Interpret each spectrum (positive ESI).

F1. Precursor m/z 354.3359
strong (>30%): 69.0705 [C5H9+] 95.0859 [C7H11+] 81.0704 [C6H9+] 83.0860 [C6H11+] 97.1015 [C7H13+] 354.3362 [C22H44NO2+ (precursor)] 67.0550 [C5H7+] 55.0551 [C4H7+] 109.1013 [C8H13+] 57.0707 [C4H9+] 336.3246 71.0862 [C5H11+] 319.2990 [C22H39O+ (loss of H2O + NH3)]
medium (5-30%): 111.1170 [C8H15+] 121.1011 [C9H13+] 107.0857 [C8H11+] 123.1168 [C9H15+] 135.1168 [C10H15+] 93.0701 [C7H9+] 58.0659 133.1012 85.1016 [C6H13+] 147.1165 336.2529 119.0856 161.1322 79.0549 [C6H7+] 82.0657 149.1323 [C11H17+] 111.0804 [C7H11O+] 97.0652 [C6H9O+] 105.0701 125.0957 [C8H13O+] 301.2885 337.3094 [C22H41O2+ (loss of NH3)] 294.2426
Assignment: Level 3: related to FA 22:1 amide, with +O (+15.9949 Da). Formula C22H43NO2, [M+H]+. The formula is firmer than the structure. Energy setting: 27.5.

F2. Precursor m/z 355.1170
strong (>30%): 147.0438 [C9H7O2+]
medium (5-30%): 119.0492 [C8H7O+] 107.0493 [C7H7O+] 271.0961 [C16H15O4+ (loss of C4H4O2)] 355.1177 [C20H19O6+ (precursor)] 211.0748 [C14H11O2+]
weak (<5%): 236.0828 91.0544 251.1061 219.0794 217.0856 233.0959 208.0886 279.1007 218.0722 239.0688
Assignment: Ion C20H19O6+, likely [M+H]+ of C20H18O6; structure open. Class: Cinnamic acids and derivatives. (p = 0.85). Energy setting: 27.5.

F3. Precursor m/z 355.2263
strong (>30%): 191.1064 [C12H15O2+] 177.1272 [C12H17O+] 355.2261 [C23H31O3+ (precursor)]
medium (5-30%): 121.0649 [C8H9O+] 299.1638 [C19H23O3+ (loss of C4H8)] 175.0752 [C11H11O2+] 137.0959 [C9H13O+]
weak (<5%): 57.0707 [C4H9+] 135.0807 [C9H11O+] 119.0858 149.1322 179.1068
Assignment: The ion is C23H31O3+. Class: Benzene and substituted derivatives. (p = 0.99). Energy setting: 27.5.

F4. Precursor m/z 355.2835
strong (>30%): 355.2835 [C21H39O4+ (precursor)] 81.0704 [C6H9+] 95.0859 [C7H11+] 69.0706 [C5H9+] 83.0861 [C6H11+] 67.0549 [C5H7+]
medium (5-30%): 55.0551 [C4H7+] 109.1014 [C8H13+] 97.1015 [C7H13+] 93.0703 [C7H9+] 57.0343 [C3H5O+] 121.1012 [C9H13+] 107.0857 [C8H11+] 79.0548 [C6H7+] 135.1166 [C10H15+] 57.0708 [C4H9+] 123.1167 [C9H15+] 133.1012 [C10H13+] 119.0857 [C9H11+] 97.0650 [C6H9O+] 337.2740 [C21H37O3+ (loss of H2O)] 105.0700 [C8H9+] 263.2363 [C18H31O+ (loss of C3H8O3)]
weak (<5%): 91.0546 [C7H7+] 111.1168 [C8H15+] 291.1261 111.0805 [C7H11O+] 147.1170 [C11H15+] 71.0496 [C4H7O+] 161.1322 [C12H17+] 245.2265 [C18H29+] 85.0654 [C5H9O+] 137.1326 [C10H17+] 149.1326 163.1475 71.0862
Assignment: Ion C21H39O4+, likely [M+H]+ of C21H38O4; structure open. Class: Fatty Acyls. (p = 0.95). Energy setting: 27.5.

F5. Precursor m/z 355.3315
strong (>30%): 100.0760 [C5H10NO+] 117.1023 [C5H13N2O+] 355.3312 [C21H43N2O2+ (precursor)] 72.0815 [C4H10N+]
medium (5-30%): 99.0920 [C5H11N2+] 310.3096 [C20H40NO+ (loss of CH3NO)] 57.0707 [C4H9+] 71.0864 [C5H11+] 327.3364 [C20H43N2O+ (loss of CO)] 95.0859 [C7H11+]
weak (<5%): 85.1018 [C6H13+] 81.0704 109.1014 69.0340 58.0294 83.0860 89.1076 97.1014 55.0552
Assignment: Ion C21H43N2O2+, likely [M+H]+ of C21H42N2O2; structure open. (p = 0.85). Energy setting: 27.5.
Candidates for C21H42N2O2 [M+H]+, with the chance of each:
CCCCCCCCCCCCCCCC(=O)NCCCNC(C)=O (in silico), p=0.11
other, p=0.89

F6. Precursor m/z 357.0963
strong (>30%): 179.0336 [C9H7O4+] 161.0594 [C10H9O2+] 357.0958 [C19H17O7+ (precursor)] 307.0598 [C18H11O5+ (loss of CH6O2)] 339.0855 [C19H15O6+ (loss of H2O)]
medium (5-30%): 146.0361 [C9H6O2+•] 162.0673 [C10H10O2+•] 147.0441 [C9H7O2+] 161.0232 [C9H5O3+] 327.0866 [C18H15O6+ (loss of CH2O)] 137.0598 [C8H9O2+] 279.0649 [C17H11O4+ (loss of C2H6O3)] 105.0701 [C8H9+] 133.0644 [C9H9O+] 130.0412 178.0259 131.0491 [C9H7O+] 119.0492 [C8H7O+] 177.0176 [C9H5O4+]
weak (<5%): 177.0542 [C10H9O3+] 233.0438 [C12H9O5+] 162.0308 151.0749 324.0612 307.0945 149.0595 149.0238
Assignment: Ion C19H17O7+, likely [M+H]+ of C19H16O7; structure open. (p = 0.97). Energy setting: 27.5.

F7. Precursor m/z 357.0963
strong (>30%): 137.0595 [C8H9O2+] 357.0959 [C19H17O7+ (precursor)] 307.0595 [C18H11O5+ (loss of CH6O2)] 339.0861 [C19H15O6+ (loss of H2O)]
medium (5-30%): 324.0637 [C18H12O6+•] 203.0333 [C11H7O4+] 177.0541 [C10H9O3+] 162.0676 [C10H10O2+•] 279.0647 [C17H11O4+ (loss of C2H6O3)] 321.0758 [C19H13O5+ (loss of 2 H2O)] 145.0281 [C9H5O2+] 306.0517 289.0500 293.0805 [C18H13O4+ (loss of CH2O2 + H2O)] 339.1234
weak (<5%): 109.0651 [C7H9O+] 277.0851 [C18H13O3+ (loss of CH4O4)] 215.0343 [C12H7O4+] 161.0596 [C10H9O2+] 147.0443 [C9H7O2+] 191.0334 278.0566 316.0603 311.0898 151.0385 175.0748 327.0861 81.0342 297.1130 71.0498 319.0904 327.1217 175.8769 107.0497
Assignment: The ion is C19H17O7+. (p = 0.99). Energy setting: 27.5.

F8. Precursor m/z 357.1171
strong (>30%): 177.0545 [C10H9O3+] 145.0284 [C9H5O2+]
medium (5-30%): 137.0596 [C8H9O2+] 117.0336 [C8H5O+]
weak (<5%): 339.1064 [C16H19O8+ (loss of H2O)] 149.0597 [C9H9O2+] 203.0707 81.0343
Assignment: Ion C16H21O9+, likely [M+H]+ of C16H20O9; structure open. Class: Cinnamic acids and derivatives. (p = 0.97). Energy setting: 27.5.
Candidates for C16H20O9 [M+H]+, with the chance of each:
Feruloyl Hexoside, COc1cc(C=CC(=O)OC2OC(CO)C(O)C(O)C2O)ccc1O, p=0.20
HY-N2723, COc1cc(C=CC(=O)OCC2OC(O)C(O)C(O)C2O)ccc1O, p=0.08
other, p=0.72

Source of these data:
Source given for the study: Oryza sativa
Mass spectrometer: Q Exactive
Dataset: Reference metabolome of Oryza sativa, several tissues, redundant spectra removed
